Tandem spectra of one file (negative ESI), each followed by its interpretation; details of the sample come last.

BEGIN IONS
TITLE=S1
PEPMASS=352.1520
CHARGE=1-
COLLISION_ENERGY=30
61.9882 59
74.0248 414 C2H4NO2-
101.0720 347 C4H9N2O-
123.0326 69 C6H5NO2-•
124.0406 41 C6H6NO2-
125.8897 23
127.0512 33 C5H7N2O2-
141.0868 23
145.0618 181 C5H9N2O3-
154.0871 37 C8H12NO2-
167.1193 25 C9H15N2O-
171.0412 56 C6H7N2O4-
180.1024 51 C10H14NO2-
185.1292 91 C9H17N2O2-
206.0823 27 C11H12NO3-
223.1078 35 C11H15N2O3-
229.1198 324 C10H17N2O4-
273.1252 29 C15H17N2O3- (CH5NO3 lost)
277.1188 31 C14H17N2O4- (C2H5NO2 lost)
290.1520 44
334.1416 241 C16H20N3O5- (H2O lost)
352.1516 999 precursor
END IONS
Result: Best ion formula, uncertain: C16H22N3O6-. Estimated probability 0.89. It comes off at 7.6 min.

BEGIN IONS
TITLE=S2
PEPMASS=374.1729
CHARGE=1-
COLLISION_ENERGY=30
59.0140 21
70.0298 20
74.0248 230 C2H4NO2-
86.0249 68 C3H4NO2-
93.9732 21
111.0201 32
113.0357 536 C4H5N2O2-
113.0608 30
114.0197 198 C4H4NO3-
116.0508 131 C8H6N-
130.0874 999 C6H12NO2-
131.0909 30
142.0667 30
159.1519 20
181.0996 22
183.1141 80 C9H15N2O2-
195.1140 117 C10H15N2O2-
199.0888 35
199.1078 24
222.1415 21
227.1041 899 C10H15N2O4-
239.1039 93 C11H15N2O4-
242.0944 70
243.0771 165 C13H11N2O3-
269.1150 22
356.1618 405 C19H22N3O4- (H2O lost)
374.1719 619 precursor
END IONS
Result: Ion C19H24N3O5-, likely [M-H]- of C19H25N3O5; structure open. Likely class: Carboxylic acids and derivatives. Estimated probability 0.98. It comes off at 7.6 min.

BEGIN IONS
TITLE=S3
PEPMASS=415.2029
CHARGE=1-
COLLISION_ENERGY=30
61.9883 40
82.0661 26
85.0408 174 C3H5N2O-
86.0248 168 C3H4NO2-
98.1143 17
111.0559 36 C5H7N2O-
119.0282 77 C3H7N2OS-
120.0126 43 C3H6NO2S-
129.1033 40 C6H13N2O-
130.0878 26
140.0716 35 C7H10NO2-
153.1033 28
155.1190 424 C8H15N2O-
181.0986 181 C9H13N2O2-
197.1672 24
208.1348 29
225.1611 64 C12H21N2O2-
242.1871 27
268.2035 247 C14H26N3O2-
296.1975 30
325.2251 33 C16H29N4O3- (C2H2O2S lost)
337.1926 18
337.2250 825 C17H29N4O3- (CH2O2S lost)
338.2272 43
371.2129 289 C17H31N4O3S- (CO2 lost)
372.2137 23
381.2153 181 C18H29N4O5- (H2S lost)
415.2025 999 precursor
END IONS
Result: Ion C18H31N4O5S-, likely [M-H]- of C18H32N4O5S; structure open. Likely class: Polypeptides. Estimated probability 0.94. It comes off at 7.6 min.

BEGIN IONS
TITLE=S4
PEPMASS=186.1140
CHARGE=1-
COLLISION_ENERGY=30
130.0874 999 C6H12NO2- (C3H4O lost)
131.0907 25
142.1238 49 C8H16NO- (CO2 lost)
186.1137 388 precursor
END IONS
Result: Ion C9H16NO3-, likely [M-H]- of C9H17NO3; structure open. Likely class: Carboxylic acids and derivatives. Estimated probability 1.00. It comes off at 7.6 min.

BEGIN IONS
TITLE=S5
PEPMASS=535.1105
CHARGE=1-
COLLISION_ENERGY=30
57.0346 83 C3H5O-
85.0296 999 C4H5O2-
99.9815 42
111.0088 167 C5H3O3-
123.0452 49 C7H7O2-
129.0194 253 C5H5O4-
134.0376 61
147.0303 130 C5H7O5-
148.0835 50
167.0355 176 C8H7O4-
168.8125 44
173.0093 133 C6H5O6-
191.0203 83 C6H7O7-
193.0512 131 C10H9O4-
297.0622 88 C13H13O8-
341.0517 119 C14H13O10-
367.0677 119 C16H15O10-
395.0952 45
END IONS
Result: Ion C24H23O14-, likely [M-H]- of C24H24O14; structure open. Estimated probability 0.97. It comes off at 7.6 min.
Candidates for C24H24O14 [M-H]-, with the chance of each: COc1cc(C=CC(=O)OC(C(=O)O)C(O)C(O)C(OC(=O)c2ccc(O)c(OC)c2)C(=O)O)ccc1O (in silico): 0.06; COc1cc(C=CC(=O)OC(C(O)C(=O)O)C(O)C(OC(=O)c2ccc(O)c(OC)c2)C(=O)O)ccc1O (in silico): 0.03; COc1cc(C=CC(=O)OC(C(=O)O)C(O)C(OC(=O)c2ccc(O)c(OC)c2)C(O)C(=O)O)ccc1O (in silico): 0.03; not listed: 0.88

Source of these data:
MS platform: Thermo Scientific Q Exactive Plus
